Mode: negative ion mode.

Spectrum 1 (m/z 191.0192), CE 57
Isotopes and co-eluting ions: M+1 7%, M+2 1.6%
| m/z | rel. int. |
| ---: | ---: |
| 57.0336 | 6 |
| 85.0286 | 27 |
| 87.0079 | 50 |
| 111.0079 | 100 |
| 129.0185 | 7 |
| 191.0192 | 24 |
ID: [M-H]-, C6H8O7, O=C(O)CC(O)(CC(=O)O)C(=O)O, Citric acid [level 2] No standard was run, so an isomer is possible. It comes off at 3.1 min.
Fragment ions: m/z 191.0192 C6H7O7- precursor; m/z 129.0185 C5H5O4-; m/z 111.0079 C5H3O3-; m/z 87.0079 C3H3O3-; m/z 85.0286 C4H5O2-; m/z 57.0336 C3H5O-

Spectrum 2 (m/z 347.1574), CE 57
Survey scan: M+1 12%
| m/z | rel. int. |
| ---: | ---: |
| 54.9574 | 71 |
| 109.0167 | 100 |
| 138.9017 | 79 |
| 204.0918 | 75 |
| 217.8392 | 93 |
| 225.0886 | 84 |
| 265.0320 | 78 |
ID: No confident match or formula. It comes off at 3.1 min.

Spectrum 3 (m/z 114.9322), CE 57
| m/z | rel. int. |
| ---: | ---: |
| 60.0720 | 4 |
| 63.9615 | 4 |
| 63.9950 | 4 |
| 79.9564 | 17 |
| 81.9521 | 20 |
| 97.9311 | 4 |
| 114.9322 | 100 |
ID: Unassigned. It comes off at 3.0 min.

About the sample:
Acquired on: Thermo Q Exactive HF hybrid Orbitrap
Sample: dose: 20 µM; treatment: CGS12066Bdimaleate; medium: Brain Heart Infusion; run type: medium control; material: bacterial growth medium; chromatography: HILIC; ACQUITY UPLC BEH Amide (150 x 2.1mm,1.7um)
Title: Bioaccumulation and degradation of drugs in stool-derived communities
